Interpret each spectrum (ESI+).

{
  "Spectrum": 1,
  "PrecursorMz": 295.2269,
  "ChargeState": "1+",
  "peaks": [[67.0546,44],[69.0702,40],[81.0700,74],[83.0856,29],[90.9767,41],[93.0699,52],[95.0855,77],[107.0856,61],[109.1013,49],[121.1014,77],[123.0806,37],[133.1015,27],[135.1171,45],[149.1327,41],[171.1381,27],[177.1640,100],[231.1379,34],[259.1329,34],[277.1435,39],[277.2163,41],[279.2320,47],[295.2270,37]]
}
Composition C18H31O3+; not identified further. Confidence 1.00. Retention 4.5 min.
Fragment ions: 295.2270: precursor; 277.2163: C18H29O2+ loss of H2O; 177.1640: C13H21+ loss of C5H10O3; 171.1381: C10H19O2+ loss of C8H12O; 149.1327: C11H17+ loss of C7H14O3; 135.1171: C10H15+ loss of C8H16O3; 133.1015: C10H13+ loss of C8H18O3; 123.0806: C8H11O+ loss of C10H20O2; 121.1014: C9H13+ loss of C9H18O3; 109.1013: C8H13+ loss of C10H18O3; 107.0856: C8H11+ loss of C10H20O3; 95.0855: C7H11+; 93.0699: C7H9+; 83.0856: C6H11+; 81.0700: C6H9+; 69.0702: C5H9+; 67.0546: C5H7+

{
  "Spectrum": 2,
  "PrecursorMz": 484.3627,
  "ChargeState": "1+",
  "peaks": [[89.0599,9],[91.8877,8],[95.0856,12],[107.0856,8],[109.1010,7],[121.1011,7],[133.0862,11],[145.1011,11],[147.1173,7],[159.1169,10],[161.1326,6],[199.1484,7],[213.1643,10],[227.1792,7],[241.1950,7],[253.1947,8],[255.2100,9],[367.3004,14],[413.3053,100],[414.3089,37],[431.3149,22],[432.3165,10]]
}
Likely formula C27H46O6 ([M+NH4]+, ion C27H50NO6+). Likely class: Steroids and steroid derivatives. Confidence 0.94. Retention 4.5 min.
Fragment ions: 431.3149: C27H43O4+ loss of 2 H2O + NH3; 413.3053: C27H41O3+ loss of H9NO3; 367.3004: C26H39O+ loss of CH11NO5; 253.1947: C19H25+; 241.1950: C18H25+; 227.1792: C17H23+; 213.1643: C16H21+; 199.1484: C15H19+; 161.1326: C12H17+; 159.1169: C12H15+; 147.1173: C11H15+; 145.1011: C11H13+; 121.1011: C9H13+; 109.1010: C8H13+; 107.0856: C8H11+; 95.0856: C7H11+
Chance of each structure for C27H46O6 [M+NH4]+: 13% CC(CCC(O)C(C)C(=O)O)C1CCC2C3C(O)CC4CC(O)CCC4(C)C3CC(O)C12C; 11% CC(CCCC(C)(O)C(=O)O)C1CCC2C3C(O)CC4CC(O)CCC4(C)C3CC(O)C12C; 3% CC(CCC(O)C(C)C(=O)O)C1C(O)CC2C3C(O)CC4CC(O)CCC4(C)C3CCC21C; 73% none of these

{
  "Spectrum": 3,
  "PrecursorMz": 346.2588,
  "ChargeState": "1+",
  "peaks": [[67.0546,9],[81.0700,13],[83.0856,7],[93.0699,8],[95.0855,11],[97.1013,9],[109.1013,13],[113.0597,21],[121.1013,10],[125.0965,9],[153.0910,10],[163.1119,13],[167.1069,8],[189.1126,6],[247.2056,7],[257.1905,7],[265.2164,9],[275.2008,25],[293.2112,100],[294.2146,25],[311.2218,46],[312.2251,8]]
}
Likely formula C18H32O5 ([M+NH4]+, ion C18H36NO5+). Likely class: Fatty Acyls. Confidence 0.98. Retention 4.5 min.
Fragment ions: 311.2218: C18H31O4+ loss of H2O + NH3; 293.2112: C18H29O3+ loss of 2 H2O + NH3; 275.2008: C18H27O2+ loss of H9NO3; 265.2164: C17H29O2+ loss of CH7NO3; 257.1905: C18H25O+ loss of H11NO4; 247.2056: C17H27O+ loss of CH9NO4; 189.1126: C9H17O4+ loss of C9H19NO; 167.1069: C10H15O2+ loss of C8H21NO3; 163.1119: C11H15O+ loss of C7H21NO4; 153.0910: C9H13O2+ loss of C9H23NO3; 125.0965: C8H13O+; 121.1013: C9H13+; 113.0597: C6H9O2+; 109.1013: C8H13+; 97.1013: C7H13+; 95.0855: C7H11+; 93.0699: C7H9+; 83.0856: C6H11+; 81.0700: C6H9+; 67.0546: C5H7+

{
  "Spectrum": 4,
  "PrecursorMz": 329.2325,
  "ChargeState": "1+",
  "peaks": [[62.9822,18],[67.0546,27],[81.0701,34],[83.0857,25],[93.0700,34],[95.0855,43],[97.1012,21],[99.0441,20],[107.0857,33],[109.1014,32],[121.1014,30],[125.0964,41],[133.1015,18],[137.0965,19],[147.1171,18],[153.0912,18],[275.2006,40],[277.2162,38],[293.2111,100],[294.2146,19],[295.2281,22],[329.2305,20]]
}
Composition C18H33O5+; not identified further. Likely class: Fatty Acyls. Confidence 1.00. Retention 4.5 min.
Fragment ions: 329.2305: precursor; 293.2111: C18H29O3+ loss of 2 H2O; 275.2006: C18H27O2+ loss of 3 H2O; 153.0912: C9H13O2+ loss of C9H20O3; 147.1171: C11H15+ loss of C7H18O5; 137.0965: C9H13O+ loss of C9H20O4; 133.1015: C10H13+ loss of C8H20O5; 125.0964: C8H13O+; 121.1014: C9H13+; 109.1014: C8H13+; 107.0857: C8H11+; 99.0441: C5H7O2+; 97.1012: C7H13+; 95.0855: C7H11+; 93.0700: C7H9+; 83.0857: C6H11+; 81.0701: C6H9+; 67.0546: C5H7+

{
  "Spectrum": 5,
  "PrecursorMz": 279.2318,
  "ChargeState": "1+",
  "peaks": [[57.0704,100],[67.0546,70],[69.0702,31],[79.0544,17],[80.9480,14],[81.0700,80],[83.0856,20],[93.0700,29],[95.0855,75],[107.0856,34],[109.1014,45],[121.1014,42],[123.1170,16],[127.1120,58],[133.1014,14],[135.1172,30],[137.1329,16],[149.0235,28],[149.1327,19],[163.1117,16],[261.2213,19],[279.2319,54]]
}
Composition C18H31O2+; not identified further. Likely class: Fatty Acyls. Confidence 1.00. Retention 4.5 min.
Fragment ions: 279.2319: precursor; 261.2213: C18H29O+ loss of H2O; 163.1117: C11H15O+ loss of C7H16O; 149.1327: C11H17+ loss of C7H14O2; 137.1329: C10H17+ loss of C8H14O2; 135.1172: C10H15+ loss of C8H16O2; 133.1014: C10H13+ loss of C8H18O2; 127.1120: C8H15O+ loss of C10H16O; 123.1170: C9H15+ loss of C9H16O2; 121.1014: C9H13+ loss of C9H18O2; 109.1014: C8H13+ loss of C10H18O2; 107.0856: C8H11+ loss of C10H20O2; 95.0855: C7H11+ loss of C11H20O2; 93.0700: C7H9+ loss of C11H22O2; 83.0856: C6H11+ loss of C12H20O2; 81.0700: C6H9+ loss of C12H22O2; 79.0544: C6H7+; 69.0702: C5H9+; 67.0546: C5H7+; 57.0704: C4H9+

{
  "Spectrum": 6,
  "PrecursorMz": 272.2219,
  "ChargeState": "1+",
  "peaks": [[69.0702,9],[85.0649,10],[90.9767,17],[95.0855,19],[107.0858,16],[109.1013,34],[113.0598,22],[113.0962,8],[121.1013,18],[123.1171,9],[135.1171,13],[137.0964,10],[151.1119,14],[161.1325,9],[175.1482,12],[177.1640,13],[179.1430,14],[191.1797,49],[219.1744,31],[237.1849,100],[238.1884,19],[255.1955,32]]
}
Composition C15H30NO3+; not identified further. Confidence 1.00. Retention 4.6 min.
Fragment ions: 255.1955: C15H27O3+ loss of NH3; 237.1849: C15H25O2+ loss of H2O + NH3; 219.1744: C15H23O+ loss of 2 H2O + NH3; 191.1797: C14H23+ loss of CH7NO3; 179.1430: C12H19O+ loss of C3H11NO2; 177.1640: C13H21+ loss of C2H9NO3; 175.1482: C13H19+ loss of C2H11NO3; 161.1325: C12H17+ loss of C3H13NO3; 137.0964: C9H13O+ loss of C6H17NO2; 135.1171: C10H15+ loss of C5H15NO3; 123.1171: C9H15+ loss of C6H15NO3; 121.1013: C9H13+ loss of C6H17NO3; 113.0962: C7H13O+ loss of C8H17NO2; 113.0598: C6H9O2+ loss of C9H21NO; 109.1013: C8H13+ loss of C7H17NO3; 107.0858: C8H11+ loss of C7H19NO3; 95.0855: C7H11+ loss of C8H19NO3; 85.0649: C5H9O+ loss of C10H21NO2; 69.0702: C5H9+

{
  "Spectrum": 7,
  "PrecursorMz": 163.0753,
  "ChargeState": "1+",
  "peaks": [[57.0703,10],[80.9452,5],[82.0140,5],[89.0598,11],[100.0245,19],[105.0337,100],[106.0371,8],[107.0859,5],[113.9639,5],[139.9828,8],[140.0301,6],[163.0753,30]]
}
Composition C10H11O2+; not identified further. Confidence 0.94. Retention 4.6 min.
Fragment ions: 163.0753: precursor; 107.0859: C8H11+ loss of C2O2; 105.0337: C7H5O+ loss of C3H6O

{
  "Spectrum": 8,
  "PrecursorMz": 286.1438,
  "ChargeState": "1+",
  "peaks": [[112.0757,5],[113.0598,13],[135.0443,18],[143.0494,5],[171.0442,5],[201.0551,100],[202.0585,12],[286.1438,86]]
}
Formula C17H19NO3, ion [M+H]+. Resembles Piperine (O=C(C=CC=Cc1ccc2c(c1)OCO2)N1CCCCC1) but not peak for peak; possibly an isomer. Class: Alkaloids and derivatives. Retention 4.6 min.
Fragment ions: 286.1438: precursor; 201.0551: C12H9O3+ loss of C5H11N; 171.0442: C11H7O2+ loss of C6H13NO; 143.0494: C10H7O+ loss of C7H13NO2; 135.0443: C8H7O2+ loss of C9H13NO; 112.0757: C6H10NO+ loss of C11H10O2

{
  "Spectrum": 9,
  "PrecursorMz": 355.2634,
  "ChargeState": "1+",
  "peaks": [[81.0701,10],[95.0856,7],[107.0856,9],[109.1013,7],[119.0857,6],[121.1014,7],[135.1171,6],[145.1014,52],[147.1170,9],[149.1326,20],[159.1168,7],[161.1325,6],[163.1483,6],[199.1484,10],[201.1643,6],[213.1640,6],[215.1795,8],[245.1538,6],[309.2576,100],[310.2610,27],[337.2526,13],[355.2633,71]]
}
Composition C24H35O2+; not identified further. Likely class: Steroids and steroid derivatives. Possibly formed in the source. Confidence 1.00. Retention 4.7 min.
Fragment ions: 355.2633: precursor; 337.2526: C24H33O+ loss of H2O; 309.2576: C23H33+ loss of CH2O2; 245.1538: C16H21O2+ loss of C8H14; 215.1795: C16H23+ loss of C8H12O2; 213.1640: C16H21+ loss of C8H14O2; 201.1643: C15H21+ loss of C9H14O2; 199.1484: C15H19+ loss of C9H16O2; 163.1483: C12H19+ loss of C12H16O2; 161.1325: C12H17+ loss of C12H18O2; 159.1168: C12H15+ loss of C12H20O2; 149.1326: C11H17+; 147.1170: C11H15+; 145.1014: C11H13+; 135.1171: C10H15+; 121.1014: C9H13+; 119.0857: C9H11+; 109.1013: C8H13+; 107.0856: C8H11+; 95.0856: C7H11+; 81.0701: C6H9+

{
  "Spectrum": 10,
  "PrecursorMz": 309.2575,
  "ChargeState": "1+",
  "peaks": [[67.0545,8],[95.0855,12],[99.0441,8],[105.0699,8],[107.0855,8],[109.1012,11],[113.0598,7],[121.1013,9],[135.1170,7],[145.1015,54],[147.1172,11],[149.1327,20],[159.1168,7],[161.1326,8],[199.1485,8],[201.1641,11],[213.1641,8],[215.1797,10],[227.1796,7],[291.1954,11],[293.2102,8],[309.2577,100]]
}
Composition C23H33+; not identified further. Possibly formed in the source. Confidence 0.94. Retention 4.7 min.
Fragment ions: 309.2577: precursor; 227.1796: C17H23+ loss of C6H10; 215.1797: C16H23+ loss of C7H10; 213.1641: C16H21+ loss of C7H12; 201.1641: C15H21+ loss of C8H12; 199.1485: C15H19+ loss of C8H14; 161.1326: C12H17+ loss of C11H16; 159.1168: C12H15+ loss of C11H18; 149.1327: C11H17+ loss of C12H16; 147.1172: C11H15+ loss of C12H18; 145.1015: C11H13+ loss of C12H20; 135.1170: C10H15+ loss of C13H18; 121.1013: C9H13+ loss of C14H20; 109.1012: C8H13+; 107.0855: C8H11+; 105.0699: C8H9+; 95.0855: C7H11+; 67.0545: C5H7+

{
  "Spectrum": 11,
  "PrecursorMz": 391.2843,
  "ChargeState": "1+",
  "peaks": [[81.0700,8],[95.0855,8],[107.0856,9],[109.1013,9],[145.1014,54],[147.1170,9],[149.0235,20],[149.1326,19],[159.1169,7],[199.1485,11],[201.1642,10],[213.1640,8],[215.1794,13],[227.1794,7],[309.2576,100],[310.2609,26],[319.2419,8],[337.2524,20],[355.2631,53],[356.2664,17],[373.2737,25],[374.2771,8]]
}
12-Ketolithocholic acid, C24H38O4, [M+H]+, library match (level 2). SMILES C12(C)CCC(O)CC1CCC1C2CC(=O)C2(C)C(C(C)CCC(=O)O)CCC12 A positional isomer or stereoisomer could give the same spectrum. Belongs to Lipids and lipid-like molecules / Steroids and steroid derivatives. Retention 4.7 min.
Fragment ions: 373.2737: C24H37O3+ loss of H2O; 355.2631: C24H35O2+ loss of 2 H2O; 337.2524: C24H33O+ loss of 3 H2O; 319.2419: C24H31+ loss of H8O4; 309.2576: C23H33+ loss of CH6O4; 227.1794: C17H23+ loss of C7H16O4; 215.1794: C16H23+ loss of C8H16O4; 213.1640: C16H21+ loss of C8H18O4; 201.1642: C15H21+ loss of C9H18O4; 199.1485: C15H19+ loss of C9H20O4; 159.1169: C12H15+; 149.1326: C11H17+; 147.1170: C11H15+; 145.1014: C11H13+; 109.1013: C8H13+; 107.0856: C8H11+; 95.0855: C7H11+; 81.0700: C6H9+

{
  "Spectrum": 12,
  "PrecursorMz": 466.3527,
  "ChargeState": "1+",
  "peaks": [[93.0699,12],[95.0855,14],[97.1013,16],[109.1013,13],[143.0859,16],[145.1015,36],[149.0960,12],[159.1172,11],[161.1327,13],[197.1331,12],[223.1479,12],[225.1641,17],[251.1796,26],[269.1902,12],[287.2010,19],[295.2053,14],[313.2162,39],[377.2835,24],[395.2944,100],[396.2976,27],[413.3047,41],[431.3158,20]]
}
Likely formula C27H44O5 ([M+NH4]+, ion C27H48NO5+). Likely class: Steroids and steroid derivatives. Confidence 0.96. Retention 4.7 min.
Fragment ions: 431.3158: C27H43O4+ loss of H2O + NH3; 413.3047: C27H41O3+ loss of 2 H2O + NH3; 395.2944: C27H39O2+ loss of H9NO3; 377.2835: C27H37O+ loss of H11NO4; 251.1796: C19H23+; 225.1641: C17H21+; 223.1479: C17H19+; 197.1331: C15H17+; 161.1327: C12H17+; 159.1172: C12H15+; 149.0960: C10H13O+; 145.1015: C11H13+; 143.0859: C11H11+; 109.1013: C8H13+; 97.1013: C7H13+; 95.0855: C7H11+; 93.0699: C7H9+
Chance of each structure for C27H44O5 [M+NH4]+: 15% 3alpha,12alpha-Dihydroxy-7-oxo-5beta-cholestan-26-oic acid, CC(CCCC(C)C1CCC2C3C(=O)CC4CC(O)CCC4(C)C3CC(O)C12C)C(=O)O; 4% CC1(C)CCC(C(C)(O)C2CCC3(O)C4=CCC5CC(O)C(O)CC5(C)C4CCC23C)O1; 81% none of these

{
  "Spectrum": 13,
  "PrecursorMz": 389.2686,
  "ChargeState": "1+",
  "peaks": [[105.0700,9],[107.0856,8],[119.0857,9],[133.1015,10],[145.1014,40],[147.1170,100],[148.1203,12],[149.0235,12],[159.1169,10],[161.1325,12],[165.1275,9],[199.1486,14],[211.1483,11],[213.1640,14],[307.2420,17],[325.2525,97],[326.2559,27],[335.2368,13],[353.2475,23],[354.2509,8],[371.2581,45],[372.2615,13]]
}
Composition C24H37O4+; not identified further. Likely class: Steroids and steroid derivatives. Confidence 1.00. Retention 4.7 min.
Fragment ions: 371.2581: C24H35O3+ loss of H2O; 353.2475: C24H33O2+ loss of 2 H2O; 335.2368: C24H31O+ loss of 3 H2O; 325.2525: C23H33O+ loss of CH2O2 + H2O; 307.2420: C23H31+ loss of CH6O4; 213.1640: C16H21+ loss of C8H16O4; 211.1483: C16H19+ loss of C8H18O4; 199.1486: C15H19+ loss of C9H18O4; 165.1275: C11H17O+; 161.1325: C12H17+; 159.1169: C12H15+; 149.0235: C8H5O3+; 147.1170: C11H15+; 145.1014: C11H13+; 133.1015: C10H13+; 119.0857: C9H11+; 107.0856: C8H11+; 105.0700: C8H9+

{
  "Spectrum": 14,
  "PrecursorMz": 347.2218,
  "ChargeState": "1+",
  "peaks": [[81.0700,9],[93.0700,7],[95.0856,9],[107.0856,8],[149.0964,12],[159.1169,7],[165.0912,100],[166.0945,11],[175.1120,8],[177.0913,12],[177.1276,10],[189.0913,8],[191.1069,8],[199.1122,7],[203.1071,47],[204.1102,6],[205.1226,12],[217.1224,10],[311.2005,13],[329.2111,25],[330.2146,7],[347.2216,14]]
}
Composition C21H31O4+; not identified further. Confidence 1.00. Retention 4.8 min.
Fragment ions: 347.2216: precursor; 329.2111: C21H29O3+ loss of H2O; 311.2005: C21H27O2+ loss of 2 H2O; 217.1224: C14H17O2+ loss of C7H14O2; 205.1226: C13H17O2+ loss of C8H14O2; 203.1071: C13H15O2+ loss of C8H16O2; 199.1122: C14H15O+ loss of C7H16O3; 191.1069: C12H15O2+ loss of C9H16O2; 189.0913: C12H13O2+ loss of C9H18O2; 177.1276: C12H17O+ loss of C9H14O3; 177.0913: C11H13O2+ loss of C10H18O2; 175.1120: C12H15O+ loss of C9H16O3; 165.0912: C10H13O2+ loss of C11H18O2; 159.1169: C12H15+ loss of C9H16O4; 149.0964: C10H13O+ loss of C11H18O3; 107.0856: C8H11+; 95.0856: C7H11+; 93.0700: C7H9+; 81.0700: C6H9+

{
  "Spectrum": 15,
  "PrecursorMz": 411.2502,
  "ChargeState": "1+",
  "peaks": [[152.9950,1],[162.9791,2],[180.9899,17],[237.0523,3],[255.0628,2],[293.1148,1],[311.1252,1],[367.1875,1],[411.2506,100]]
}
Likely formula C24H36O4 ([M+Na]+, ion C24H36NaO4+). Likely class: Steroids and steroid derivatives. This ion alone may not settle the call. Confidence 0.92. Retention 4.8 min.
Fragment ions: 411.2506: precursor; 367.1875: C21H28NaO4+ loss of C3H8; 311.1252: C17H20NaO4+ loss of C7H16; 255.0628: C13H12NaO4+ loss of C11H24

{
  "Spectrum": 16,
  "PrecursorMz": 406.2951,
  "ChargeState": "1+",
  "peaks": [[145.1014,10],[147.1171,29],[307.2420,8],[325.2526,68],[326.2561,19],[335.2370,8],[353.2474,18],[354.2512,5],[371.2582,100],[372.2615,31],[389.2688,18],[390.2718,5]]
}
Likely formula C24H36O4 ([M+NH4]+, ion C24H40NO4+). Likely class: Steroids and steroid derivatives. Confidence 0.98. Retention 4.8 min.
Fragment ions: 389.2688: C24H37O4+ loss of NH3; 371.2582: C24H35O3+ loss of H2O + NH3; 353.2474: C24H33O2+ loss of 2 H2O + NH3; 335.2370: C24H31O+ loss of H9NO3; 325.2526: C23H33O+ loss of CH7NO3; 307.2420: C23H31+ loss of CH9NO4; 147.1171: C11H15+; 145.1014: C11H13+
Chance of each structure for C24H36O4 [M+NH4]+: 45% 3,12-Diketocholanic acid, CC(CCC(=O)O)C1CCC2C3CCC4CC(=O)CCC4(C)C3CC(=O)C12C; 7% 3,7-Diketocholanic acid, CC(CCC(=O)O)C1CCC2C3C(=O)CC4CC(=O)CCC4(C)C3CCC12C; 48% none of these

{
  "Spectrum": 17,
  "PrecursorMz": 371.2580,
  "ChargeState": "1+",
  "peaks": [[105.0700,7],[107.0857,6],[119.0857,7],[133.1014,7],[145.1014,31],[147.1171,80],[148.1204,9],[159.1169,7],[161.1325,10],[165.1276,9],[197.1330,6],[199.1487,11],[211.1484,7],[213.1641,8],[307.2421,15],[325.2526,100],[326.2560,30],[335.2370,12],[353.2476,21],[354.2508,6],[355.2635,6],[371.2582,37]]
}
Composition C24H35O3+; not identified further. Likely class: Steroids and steroid derivatives. Confidence 1.00. Retention 4.8 min.
Fragment ions: 371.2582: precursor; 353.2476: C24H33O2+ loss of H2O; 335.2370: C24H31O+ loss of 2 H2O; 325.2526: C23H33O+ loss of CH2O2; 307.2421: C23H31+ loss of CH2O2 + H2O; 213.1641: C16H21+ loss of C8H14O3; 211.1484: C16H19+ loss of C8H16O3; 199.1487: C15H19+ loss of C9H16O3; 197.1330: C15H17+ loss of C9H18O3; 165.1276: C11H17O+; 161.1325: C12H17+; 159.1169: C12H15+; 147.1171: C11H15+; 145.1014: C11H13+; 133.1014: C10H13+; 119.0857: C9H11+; 107.0857: C8H11+; 105.0700: C8H9+

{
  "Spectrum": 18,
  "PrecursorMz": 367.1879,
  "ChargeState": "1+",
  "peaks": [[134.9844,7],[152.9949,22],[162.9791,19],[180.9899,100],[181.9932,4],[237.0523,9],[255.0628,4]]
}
Likely formula C16H31O7P ([M+H]+, ion C16H32O7P+). Likely class: Organic phosphonic acids and derivatives. Confidence 0.94. Retention 4.8 min.
Fragment ions: 255.0628: C8H16O7P+ loss of C8H16; 237.0523: C8H14O6P+ loss of C8H18O; 180.9899: C4H6O6P+ loss of C12H26O; 162.9791: C4H4O5P+; 152.9949: C3H6O5P+; 134.9844: C3H4O4P+
Chance of each structure for C16H31O7P [M+H]+: 7% CCCCOC(=O)CC(C(=O)O)P(=O)(OCCCC)OCCCC (in silico); 5% CCCCOC(=O)CC(C(=O)OCCCC)P(=O)(OCC)OCC (in silico); 88% none of these

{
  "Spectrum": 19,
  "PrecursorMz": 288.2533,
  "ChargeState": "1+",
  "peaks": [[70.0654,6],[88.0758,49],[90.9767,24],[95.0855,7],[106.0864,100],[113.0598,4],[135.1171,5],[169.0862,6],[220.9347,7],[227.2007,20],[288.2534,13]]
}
C16H33NO3, [M+H]+: Lauryl diethanolamide or an isomer (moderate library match). CCCCCCCCCCCC(=O)N(CCO)CCO Branching and double-bond position are not determined by this spectrum. Belongs to Lipids and lipid-like molecules / Fatty Acyls. Retention 4.8 min.
Fragment ions: 288.2534: precursor; 227.2007: C14H27O2+ loss of C2H7NO; 106.0864: C4H12NO2+ loss of C12H22O; 95.0855: C7H11+ loss of C9H23NO3; 88.0758: C4H10NO+; 70.0654: C4H8N+

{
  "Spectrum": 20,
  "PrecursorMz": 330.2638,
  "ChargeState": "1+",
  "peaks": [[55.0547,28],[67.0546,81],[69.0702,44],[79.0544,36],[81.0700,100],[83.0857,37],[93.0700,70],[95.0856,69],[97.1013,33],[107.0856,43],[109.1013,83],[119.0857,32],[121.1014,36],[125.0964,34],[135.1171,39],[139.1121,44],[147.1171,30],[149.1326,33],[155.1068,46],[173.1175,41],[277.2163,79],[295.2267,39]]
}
Composition C18H36NO4+; not identified further. Confidence 1.00. Retention 4.8 min.
Fragment ions: 295.2267: C18H31O3+ loss of H2O + NH3; 277.2163: C18H29O2+ loss of 2 H2O + NH3; 173.1175: C9H17O3+ loss of C9H19NO; 155.1068: C9H15O2+ loss of C9H21NO2; 149.1326: C11H17+ loss of C7H19NO4; 147.1171: C11H15+ loss of C7H21NO4; 139.1121: C9H15O+ loss of C9H21NO3; 135.1171: C10H15+ loss of C8H21NO4; 125.0964: C8H13O+; 121.1014: C9H13+; 119.0857: C9H11+; 109.1013: C8H13+; 107.0856: C8H11+; 97.1013: C7H13+; 95.0856: C7H11+; 93.0700: C7H9+; 83.0857: C6H11+; 81.0700: C6H9+; 79.0544: C6H7+; 69.0702: C5H9+; 67.0546: C5H7+; 55.0547: C4H7+

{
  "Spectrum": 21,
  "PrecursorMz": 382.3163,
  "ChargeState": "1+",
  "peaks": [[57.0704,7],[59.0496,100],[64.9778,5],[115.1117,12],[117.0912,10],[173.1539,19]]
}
Likely formula C19H40O6 ([M+NH4]+, ion C19H44NO6+). Likely class: Organooxygen compounds. Confidence 0.96. Retention 4.9 min.
Fragment ions: 173.1539: C10H21O2+; 117.0912: C6H13O2+; 115.1117: C7H15O+; 59.0496: C3H7O+; 57.0704: C4H9+
Chance of each structure for C19H40O6 [M+NH4]+: 21% 5,8,11,14-tetramethyl-4,7,10,13,16-pentaoxaicosan-2-ol, CCCCOCC(C)OCC(C)OCC(C)OCC(C)OCC(C)O; 10% CCCCOC(C)COC(C)COC(C)COC(C)COC(C)CO; 6% CC(C)COC(C)COC(C)COC(C)COC(C)COC(C)CO; 63% none of these

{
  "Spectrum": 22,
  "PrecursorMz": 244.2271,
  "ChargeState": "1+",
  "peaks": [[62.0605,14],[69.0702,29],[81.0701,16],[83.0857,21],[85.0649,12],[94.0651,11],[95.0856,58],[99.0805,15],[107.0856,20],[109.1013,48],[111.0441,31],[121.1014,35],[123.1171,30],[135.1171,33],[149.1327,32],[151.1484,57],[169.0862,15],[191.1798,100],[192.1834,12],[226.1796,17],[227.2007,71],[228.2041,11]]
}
Composition C14H30NO2+; not identified further. Confidence 1.00. Retention 4.9 min.
Fragment ions: 227.2007: C14H27O2+ loss of NH3; 191.1798: C14H23+ loss of 2 H2O + NH3; 151.1484: C11H19+ loss of C3H11NO2; 149.1327: C11H17+ loss of C3H13NO2; 123.1171: C9H15+ loss of C5H15NO2; 121.1014: C9H13+ loss of C5H17NO2; 109.1013: C8H13+ loss of C6H17NO2; 107.0856: C8H11+ loss of C6H19NO2; 99.0805: C6H11O+ loss of C8H19NO; 95.0856: C7H11+ loss of C7H19NO2; 85.0649: C5H9O+ loss of C9H21NO; 83.0857: C6H11+ loss of C8H19NO2; 81.0701: C6H9+ loss of C8H21NO2; 69.0702: C5H9+ loss of C9H21NO2

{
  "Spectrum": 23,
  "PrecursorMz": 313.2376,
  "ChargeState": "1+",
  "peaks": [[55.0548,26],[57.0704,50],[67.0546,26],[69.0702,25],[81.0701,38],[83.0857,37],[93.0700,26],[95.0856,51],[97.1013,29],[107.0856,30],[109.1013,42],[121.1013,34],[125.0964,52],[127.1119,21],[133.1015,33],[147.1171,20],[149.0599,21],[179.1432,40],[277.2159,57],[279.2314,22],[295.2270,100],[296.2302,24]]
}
Likely formula C18H32O4 ([M+H]+, ion C18H33O4+). Confidence 0.85. Retention 4.9 min.
Fragment ions: 295.2270: C18H31O3+ loss of H2O; 277.2159: C18H29O2+ loss of 2 H2O; 179.1432: C12H19O+ loss of C6H14O3; 149.0599: C9H9O2+ loss of C9H24O2; 147.1171: C11H15+ loss of C7H18O4; 133.1015: C10H13+ loss of C8H20O4; 127.1119: C8H15O+ loss of C10H18O3; 125.0964: C8H13O+ loss of C10H20O3; 121.1013: C9H13+ loss of C9H20O4; 109.1013: C8H13+; 107.0856: C8H11+; 97.1013: C7H13+; 95.0856: C7H11+; 93.0700: C7H9+; 83.0857: C6H11+; 81.0701: C6H9+; 69.0702: C5H9+; 67.0546: C5H7+; 57.0704: C4H9+; 55.0548: C4H7+

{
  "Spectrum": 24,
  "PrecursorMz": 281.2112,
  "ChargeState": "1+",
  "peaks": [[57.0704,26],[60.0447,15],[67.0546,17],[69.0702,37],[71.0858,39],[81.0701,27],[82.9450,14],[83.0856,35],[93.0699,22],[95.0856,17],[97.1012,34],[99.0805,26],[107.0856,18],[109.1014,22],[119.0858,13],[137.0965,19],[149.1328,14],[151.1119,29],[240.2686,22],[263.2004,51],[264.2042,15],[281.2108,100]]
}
Composition C17H29O3+; not identified further. Confidence 1.00. Retention 4.9 min.
Fragment ions: 281.2108: precursor; 263.2004: C17H27O2+ loss of H2O; 151.1119: C10H15O+ loss of C7H14O2; 149.1328: C11H17+ loss of C6H12O3; 137.0965: C9H13O+ loss of C8H16O2; 119.0858: C9H11+ loss of C8H18O3; 109.1014: C8H13+ loss of C9H16O3; 107.0856: C8H11+ loss of C9H18O3; 99.0805: C6H11O+ loss of C11H18O2; 97.1012: C7H13+ loss of C10H16O3; 95.0856: C7H11+ loss of C10H18O3; 93.0699: C7H9+ loss of C10H20O3; 83.0856: C6H11+ loss of C11H18O3; 81.0701: C6H9+; 71.0858: C5H11+; 69.0702: C5H9+; 67.0546: C5H7+; 57.0704: C4H9+

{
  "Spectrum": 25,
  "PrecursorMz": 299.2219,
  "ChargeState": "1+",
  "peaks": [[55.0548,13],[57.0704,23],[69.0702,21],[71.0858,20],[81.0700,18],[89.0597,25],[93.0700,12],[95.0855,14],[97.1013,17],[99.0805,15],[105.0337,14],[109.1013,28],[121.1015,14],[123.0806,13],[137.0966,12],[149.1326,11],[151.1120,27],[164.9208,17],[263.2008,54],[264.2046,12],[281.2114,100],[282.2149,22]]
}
Likely formula C17H30O4 ([M+H]+, ion C17H31O4+). Confidence 0.82. Retention 4.9 min.
Fragment ions: 281.2114: C17H29O3+ loss of H2O; 263.2008: C17H27O2+ loss of 2 H2O; 151.1120: C10H15O+ loss of C7H16O3; 149.1326: C11H17+ loss of C6H14O4; 137.0966: C9H13O+ loss of C8H18O3; 123.0806: C8H11O+ loss of C9H20O3; 121.1015: C9H13+ loss of C8H18O4; 109.1013: C8H13+ loss of C9H18O4; 105.0337: C7H5O+ loss of C10H26O3; 99.0805: C6H11O+; 97.1013: C7H13+; 95.0855: C7H11+; 93.0700: C7H9+; 81.0700: C6H9+; 71.0858: C5H11+; 69.0702: C5H9+; 57.0704: C4H9+; 55.0548: C4H7+

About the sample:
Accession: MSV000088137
